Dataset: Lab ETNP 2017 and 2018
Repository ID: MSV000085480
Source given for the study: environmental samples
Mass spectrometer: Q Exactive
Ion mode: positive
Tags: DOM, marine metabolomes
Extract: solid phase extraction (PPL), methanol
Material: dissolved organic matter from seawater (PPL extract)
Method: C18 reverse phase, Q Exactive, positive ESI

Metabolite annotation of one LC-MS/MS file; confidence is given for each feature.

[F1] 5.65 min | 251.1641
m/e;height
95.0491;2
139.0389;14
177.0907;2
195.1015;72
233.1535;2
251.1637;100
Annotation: Ion formula C15H23O3+; adduct and structure open. Estimated probability 1.00.
Fragment ions: 251.1637 C15H23O3+ (precursor) | 195.1015 C11H15O3+ (C4H8 lost) | 139.0389 C7H7O3+ (C8H16 lost)

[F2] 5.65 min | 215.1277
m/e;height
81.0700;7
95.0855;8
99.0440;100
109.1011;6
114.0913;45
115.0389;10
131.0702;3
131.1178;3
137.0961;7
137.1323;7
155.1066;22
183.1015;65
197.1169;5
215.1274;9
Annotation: Ion C11H19O4+, likely [M+H]+ of C11H18O4; structure open. Estimated probability 0.95.
Possible structures for C11H18O4 [M+H]+ (probability): methyl 4,6-dioxodecanoate, CCCCC(=O)CC(=O)CCC(=O)OC 0.18 | methyl 6,9-dioxodecanoate, COC(=O)CCCCC(=O)CCC(C)=O 0.03 | something else 0.79
Fragment ions: 215.1274 C11H19O4+ (precursor) | 197.1169 C11H17O3+ (H2O lost) | 183.1015 C10H15O3+ (CH4O lost) | 155.1066 C9H15O2+ (C2H4O2 lost) | 137.1323 C10H17+ (CH2O4 lost) | 137.0961 C9H13O+ (C2H6O3 lost) | 115.0389 C5H7O3+ (C6H12O lost) | 109.1011 C8H13+ (C3H6O4 lost) | 99.0440 C5H7O2+ (C6H12O2 lost) | 95.0855 C7H11+ (C4H8O4 lost) | 81.0700 C6H9+ (C5H10O4 lost)

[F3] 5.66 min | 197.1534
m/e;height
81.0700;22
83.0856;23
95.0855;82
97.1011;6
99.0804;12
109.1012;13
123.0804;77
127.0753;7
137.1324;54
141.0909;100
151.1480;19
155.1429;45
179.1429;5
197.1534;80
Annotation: Ion formula C12H21O2+; adduct and structure open. Estimated probability 1.00.
Fragment ions: 197.1534 C12H21O2+ (precursor) | 179.1429 C12H19O+ (H2O lost) | 155.1429 C10H19O+ (C2H2O lost) | 151.1480 C11H19+ (CH2O2 lost) | 141.0909 C8H13O2+ (C4H8 lost) | 137.1324 C10H17+ (C2H4O2 lost) | 127.0753 C7H11O2+ (C5H10 lost) | 123.0804 C8H11O+ (C4H10O lost) | 109.1012 C8H13+ (C4H8O2 lost) | 99.0804 C6H11O+ (C6H10O lost) | 97.1011 C7H13+ (C5H8O2 lost) | 95.0855 C7H11+ (C5H10O2 lost) | 83.0856 C6H11+ (C6H10O2 lost) | 81.0700 C6H9+ (C6H12O2 lost)

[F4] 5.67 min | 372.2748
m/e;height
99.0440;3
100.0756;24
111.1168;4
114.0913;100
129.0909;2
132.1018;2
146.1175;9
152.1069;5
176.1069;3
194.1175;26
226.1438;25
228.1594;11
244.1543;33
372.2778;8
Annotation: Ion formula C20H38NO5+; adduct and structure open. Estimated probability 0.98.
Fragment ions: 372.2778 C20H38NO5+ (precursor) | 244.1543 C12H22NO4+ (C8H16O lost) | 228.1594 C12H22NO3+ (C8H16O2 lost) | 226.1438 C12H20NO3+ (C8H18O2 lost) | 194.1175 C11H16NO2+ (C9H22O3 lost) | 152.1069 C9H14NO+ | 146.1175 C7H16NO2+ | 114.0913 C6H12NO+ | 111.1168 C8H15+ | 100.0756 C5H10NO+

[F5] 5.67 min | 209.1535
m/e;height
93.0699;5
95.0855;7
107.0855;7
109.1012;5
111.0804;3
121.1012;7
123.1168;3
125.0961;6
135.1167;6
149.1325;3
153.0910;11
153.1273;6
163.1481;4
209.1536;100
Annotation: Ion formula C13H21O2+; adduct and structure open. Estimated probability 1.00.
Fragment ions: 209.1536 C13H21O2+ (precursor) | 163.1481 C12H19+ (CH2O2 lost) | 153.1273 C10H17O+ (C3H4O lost) | 153.0910 C9H13O2+ (C4H8 lost) | 149.1325 C11H17+ (C2H4O2 lost) | 135.1167 C10H15+ (C3H6O2 lost) | 125.0961 C8H13O+ (C5H8O lost) | 123.1168 C9H15+ (C4H6O2 lost) | 121.1012 C9H13+ (C4H8O2 lost) | 111.0804 C7H11O+ (C6H10O lost) | 109.1012 C8H13+ (C5H8O2 lost) | 107.0855 C8H11+ (C5H10O2 lost) | 95.0855 C7H11+ (C6H10O2 lost) | 93.0699 C7H9+ (C6H12O2 lost)

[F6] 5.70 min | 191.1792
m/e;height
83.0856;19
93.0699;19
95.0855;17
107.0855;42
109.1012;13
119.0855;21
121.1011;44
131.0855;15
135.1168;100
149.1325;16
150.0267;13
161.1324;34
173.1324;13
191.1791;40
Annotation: Ion formula C14H23+; adduct and structure open. Estimated probability 1.00.
Fragment ions: 191.1791 C14H23+ (precursor) | 161.1324 C12H17+ (C2H6 lost) | 149.1325 C11H17+ (C3H6 lost) | 135.1168 C10H15+ (C4H8 lost) | 121.1011 C9H13+ (C5H10 lost) | 119.0855 C9H11+ (C5H12 lost) | 109.1012 C8H13+ (C6H10 lost) | 107.0855 C8H11+ (C6H12 lost) | 95.0855 C7H11+ (C7H12 lost) | 93.0699 C7H9+ (C7H14 lost) | 83.0856 C6H11+ (C8H12 lost)

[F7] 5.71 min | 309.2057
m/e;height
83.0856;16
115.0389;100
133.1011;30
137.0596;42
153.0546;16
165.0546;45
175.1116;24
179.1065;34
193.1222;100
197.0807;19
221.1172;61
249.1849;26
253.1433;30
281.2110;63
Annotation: Ion formula C18H29O4+; adduct and structure open. Estimated probability 1.00.
Fragment ions: 281.2110 C17H29O3+ (CO lost) | 253.1433 C14H21O4+ (C4H8 lost) | 249.1849 C16H25O2+ (C2H4O2 lost) | 221.1172 C13H17O3+ (C5H12O lost) | 197.0807 C10H13O4+ (C8H16 lost) | 193.1222 C12H17O2+ (C6H12O2 lost) | 179.1065 C11H15O2+ (C7H14O2 lost) | 175.1116 C12H15O+ (C6H14O3 lost) | 165.0546 C9H9O3+ (C9H20O lost) | 153.0546 C8H9O3+ (C10H20O lost) | 137.0596 C8H9O2+ (C10H20O2 lost) | 133.1011 C10H13+ (C8H16O4 lost) | 115.0389 C5H7O3+ (C13H22O lost) | 83.0856 C6H11+

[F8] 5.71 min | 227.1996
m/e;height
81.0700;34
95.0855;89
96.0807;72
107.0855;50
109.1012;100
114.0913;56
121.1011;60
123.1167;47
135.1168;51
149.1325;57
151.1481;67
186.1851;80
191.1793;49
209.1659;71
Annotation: Ion C14H27O2+, likely [M+H]+ of C14H26O2; structure open. Estimated probability 0.94.
Fragment ions: 191.1793 C14H23+ (2 H2O lost) | 151.1481 C11H19+ (C3H8O2 lost) | 149.1325 C11H17+ (C3H10O2 lost) | 123.1167 C9H15+ (C5H12O2 lost) | 121.1011 C9H13+ (C5H14O2 lost) | 109.1012 C8H13+ (C6H14O2 lost) | 107.0855 C8H11+ (C6H16O2 lost) | 95.0855 C7H11+ (C7H16O2 lost) | 81.0700 C6H9+ (C8H18O2 lost)

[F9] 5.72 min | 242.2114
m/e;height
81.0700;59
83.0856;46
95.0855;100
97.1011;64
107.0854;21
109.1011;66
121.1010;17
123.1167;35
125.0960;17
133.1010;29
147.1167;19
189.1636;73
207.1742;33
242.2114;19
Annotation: Ion formula C14H28NO2+; adduct and structure open. Estimated probability 1.00.
Fragment ions: 242.2114 C14H28NO2+ (precursor) | 207.1742 C14H23O+ (H2O + NH3 lost) | 189.1636 C14H21+ (2 H2O + NH3 lost) | 147.1167 C11H15+ (C3H13NO2 lost) | 133.1010 C10H13+ (C4H15NO2 lost) | 125.0960 C8H13O+ (C6H15NO lost) | 123.1167 C9H15+ (C5H13NO2 lost) | 121.1010 C9H13+ (C5H15NO2 lost) | 109.1011 C8H13+ (C6H15NO2 lost) | 107.0854 C8H11+ (C6H17NO2 lost) | 97.1011 C7H13+ (C7H15NO2 lost) | 95.0855 C7H11+ (C7H17NO2 lost) | 83.0856 C6H11+ (C8H17NO2 lost) | 81.0700 C6H9+ (C8H19NO2 lost)

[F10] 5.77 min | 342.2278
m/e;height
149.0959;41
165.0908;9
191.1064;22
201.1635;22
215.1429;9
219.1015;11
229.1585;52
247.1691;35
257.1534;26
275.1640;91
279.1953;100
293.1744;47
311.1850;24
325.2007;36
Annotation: Ion C18H32NO5+, likely [M+NH4]+ of C18H28O5; structure open. Estimated probability 0.99.
Fragment ions: 325.2007 C18H29O5+ (NH3 lost) | 311.1850 C17H27O5+ (CH5N lost) | 293.1744 C17H25O4+ (CH7NO lost) | 279.1953 C17H27O3+ (CH5NO2 lost) | 275.1640 C17H23O3+ (CH9NO2 lost) | 257.1534 C17H21O2+ (CH11NO3 lost) | 247.1691 C16H23O2+ (C2H9NO3 lost) | 229.1585 C16H21O+ (C2H11NO4 lost) | 215.1429 C15H19O+ (C3H13NO4 lost) | 201.1635 C15H21+ (C3H11NO5 lost) | 165.0908 C10H13O2+ (C8H19NO3 lost) | 149.0959 C10H13O+ (C8H19NO4 lost)

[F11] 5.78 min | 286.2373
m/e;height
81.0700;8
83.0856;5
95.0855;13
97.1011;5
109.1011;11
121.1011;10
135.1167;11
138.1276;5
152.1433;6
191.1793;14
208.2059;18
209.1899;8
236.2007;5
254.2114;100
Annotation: Ion C16H32NO3+, likely [M+H]+ of C16H31NO3; structure open. Estimated probability 0.99.
Fragment ions: 254.2114 C15H28NO2+ (CH4O lost) | 236.2007 C15H26NO+ (CH6O2 lost) | 209.1899 C14H25O+ (C2H7NO2 lost) | 208.2059 C14H26N+ (C2H6O3 lost) | 191.1793 C14H23+ (C2H9NO3 lost) | 152.1433 C10H18N+ (C6H14O3 lost) | 138.1276 C9H16N+ (C7H16O3 lost) | 135.1167 C10H15+ (C6H17NO3 lost) | 121.1011 C9H13+ (C7H19NO3 lost) | 109.1011 C8H13+ (C8H19NO3 lost) | 97.1011 C7H13+ (C9H19NO3 lost) | 95.0855 C7H11+ (C9H21NO3 lost) | 83.0856 C6H11+ | 81.0700 C6H9+

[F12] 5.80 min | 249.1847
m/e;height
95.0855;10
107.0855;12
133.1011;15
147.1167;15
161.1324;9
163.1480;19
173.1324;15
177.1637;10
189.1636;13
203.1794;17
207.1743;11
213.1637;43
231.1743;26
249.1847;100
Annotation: Ion formula C16H25O2+; adduct and structure open. Estimated probability 1.00.
Fragment ions: 249.1847 C16H25O2+ (precursor) | 231.1743 C16H23O+ (H2O lost) | 213.1637 C16H21+ (2 H2O lost) | 207.1743 C14H23O+ (C2H2O lost) | 203.1794 C15H23+ (CH2O2 lost) | 189.1636 C14H21+ (C2H4O2 lost) | 177.1637 C13H21+ (C3H4O2 lost) | 173.1324 C13H17+ (C3H8O2 lost) | 163.1480 C12H19+ (C4H6O2 lost) | 161.1324 C12H17+ (C4H8O2 lost) | 147.1167 C11H15+ (C5H10O2 lost) | 133.1011 C10H13+ (C6H12O2 lost) | 107.0855 C8H11+ (C8H14O2 lost) | 95.0855 C7H11+ (C9H14O2 lost)

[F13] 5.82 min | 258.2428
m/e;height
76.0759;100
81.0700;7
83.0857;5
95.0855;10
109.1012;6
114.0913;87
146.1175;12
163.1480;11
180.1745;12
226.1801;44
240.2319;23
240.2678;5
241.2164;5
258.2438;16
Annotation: Ion C15H32NO2+, likely [M+H]+ of C15H31NO2; structure open. Estimated probability 0.94.
Fragment ions: 258.2438 C15H32NO2+ (precursor) | 241.2164 C15H29O2+ (NH3 lost) | 240.2319 C15H30NO+ (H2O lost) | 180.1745 C12H22N+ (C3H10O2 lost) | 163.1480 C12H19+ (C3H13NO2 lost) | 146.1175 C7H16NO2+ (C8H16 lost) | 114.0913 C6H12NO+ (C9H20O lost) | 109.1012 C8H13+ (C7H19NO2 lost) | 95.0855 C7H11+ (C8H21NO2 lost) | 83.0857 C6H11+ (C9H21NO2 lost) | 81.0700 C6H9+ (C9H23NO2 lost) | 76.0759 C3H10NO+ (C12H22O lost)

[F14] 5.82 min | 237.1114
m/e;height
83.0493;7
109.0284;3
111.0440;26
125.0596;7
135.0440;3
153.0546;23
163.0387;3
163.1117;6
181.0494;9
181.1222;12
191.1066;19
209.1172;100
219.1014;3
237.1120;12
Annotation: Ion formula C13H17O4+; adduct and structure open. Estimated probability 0.99.
Fragment ions: 237.1120 C13H17O4+ (precursor) | 209.1172 C12H17O3+ (CO lost) | 191.1066 C12H15O2+ (CH2O2 lost) | 181.1222 C11H17O2+ (C2O2 lost) | 181.0494 C9H9O4+ (C4H8 lost) | 163.1117 C11H15O+ (C2H2O3 lost) | 153.0546 C8H9O3+ (C5H8O lost) | 125.0596 C7H9O2+ (C6H8O2 lost) | 111.0440 C6H7O2+ (C7H10O2 lost) | 83.0493 C5H7O+ (C8H10O3 lost)

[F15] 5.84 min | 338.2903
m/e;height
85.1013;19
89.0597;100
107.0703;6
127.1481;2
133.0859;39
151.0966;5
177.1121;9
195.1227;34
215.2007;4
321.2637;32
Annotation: Ion C17H40NO5+, likely [M+NH4]+ of C17H36O5; structure open. Estimated probability 1.00.
Possible structures for C17H36O5 [M+NH4]+ (probability): 2-[2-[2-(2-nonoxyethoxy)ethoxy]ethoxy]ethanol, CCCCCCCCCOCCOCCOCCOCCO 0.34 | 2-[2-[2-[2-(7-methyloctoxy)ethoxy]ethoxy]ethoxy]ethanol, CC(C)CCCCCCOCCOCCOCCOCCO 0.06 | something else 0.60
Fragment ions: 321.2637 C17H37O5+ (NH3 lost) | 195.1227 C8H19O5+ (C9H21N lost) | 151.0966 C6H15O4+ (C11H25NO lost) | 107.0703 C4H11O3+ | 85.1013 C6H13+

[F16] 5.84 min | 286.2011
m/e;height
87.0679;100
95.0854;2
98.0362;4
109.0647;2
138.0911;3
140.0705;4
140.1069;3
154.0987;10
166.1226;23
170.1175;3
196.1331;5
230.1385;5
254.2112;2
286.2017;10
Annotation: Ion formula C15H28NO4+; adduct and structure open. Estimated probability 0.98.
Fragment ions: 286.2017 C15H28NO4+ (precursor) | 230.1385 C11H20NO4+ (C4H8 lost) | 196.1331 C11H18NO2+ (C4H10O2 lost) | 166.1226 C10H16NO+ (C5H12O3 lost) | 140.0705 C7H10NO2+ (C8H18O2 lost)

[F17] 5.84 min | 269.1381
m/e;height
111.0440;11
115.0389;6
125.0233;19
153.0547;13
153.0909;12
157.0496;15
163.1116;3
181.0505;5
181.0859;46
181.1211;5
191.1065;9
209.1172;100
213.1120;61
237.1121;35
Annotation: Ion formula C14H21O5+; adduct and structure open. Estimated probability 1.00.
Fragment ions: 237.1121 C13H17O4+ (CH4O lost) | 213.1120 C11H17O4+ (C3H4O lost) | 209.1172 C12H17O3+ (C2H4O2 lost) | 191.1065 C12H15O2+ (C2H6O3 lost) | 181.0859 C10H13O3+ (C4H8O2 lost) | 181.0505 C9H9O4+ (C5H12O lost) | 157.0496 C7H9O4+ (C7H12O lost) | 153.0909 C9H13O2+ (C5H8O3 lost) | 153.0547 C8H9O3+ (C6H12O2 lost) | 125.0233 C6H5O3+ (C8H16O2 lost) | 115.0389 C5H7O3+ (C9H14O2 lost) | 111.0440 C6H7O2+ (C8H14O3 lost)

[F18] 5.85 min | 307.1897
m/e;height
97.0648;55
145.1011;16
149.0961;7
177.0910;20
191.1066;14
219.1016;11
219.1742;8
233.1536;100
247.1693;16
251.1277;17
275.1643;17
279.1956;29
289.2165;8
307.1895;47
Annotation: Ion formula C18H27O4+; adduct and structure open. Estimated probability 1.00.
Fragment ions: 307.1895 C18H27O4+ (precursor) | 279.1956 C17H27O3+ (CO lost) | 275.1643 C17H23O3+ (CH4O lost) | 251.1277 C14H19O4+ (C4H8 lost) | 247.1693 C16H23O2+ (C2H4O2 lost) | 233.1536 C15H21O2+ (C3H6O2 lost) | 219.1742 C15H23O+ (C3H4O3 lost) | 219.1016 C13H15O3+ (C5H12O lost) | 191.1066 C12H15O2+ (C6H12O2 lost) | 177.0910 C11H13O2+ (C7H14O2 lost) | 149.0961 C10H13O+ (C8H14O3 lost) | 145.1011 C11H13+ (C7H14O4 lost) | 97.0648 C6H9O+

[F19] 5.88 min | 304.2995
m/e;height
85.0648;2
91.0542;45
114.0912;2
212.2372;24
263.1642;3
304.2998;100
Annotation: Benzododecinium, CCCCCCCCCCCC[N+](C)(C)Cc1ccccc1 or a close isomer (C21H38N, [M]+). Estimated probability 0.96.
Possible structures for C21H38N [M]+ (probability): Benzododecinium, CCCCCCCCCCCC[N+](C)(C)Cc1ccccc1 0.96 | something else 0.04
Fragment ions: 304.2998 C21H38N+ (precursor) | 212.2372 C14H30N+ (C7H8 lost) | 91.0542 C7H7+

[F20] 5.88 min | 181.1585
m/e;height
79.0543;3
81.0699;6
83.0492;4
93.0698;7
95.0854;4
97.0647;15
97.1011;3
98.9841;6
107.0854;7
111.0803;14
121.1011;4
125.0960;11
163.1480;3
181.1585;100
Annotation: Ion formula C12H21O+; adduct and structure open. Estimated probability 1.00.
Fragment ions: 181.1585 C12H21O+ (precursor) | 163.1480 C12H19+ (H2O lost) | 125.0960 C8H13O+ (C4H8 lost) | 121.1011 C9H13+ (C3H8O lost) | 111.0803 C7H11O+ (C5H10 lost) | 107.0854 C8H11+ (C4H10O lost) | 97.1011 C7H13+ (C5H8O lost) | 97.0647 C6H9O+ (C6H12 lost) | 95.0854 C7H11+ (C5H10O lost) | 93.0698 C7H9+ (C5H12O lost) | 83.0492 C5H7O+ (C7H14 lost) | 81.0699 C6H9+ (C6H12O lost) | 79.0543 C6H7+ (C6H14O lost)
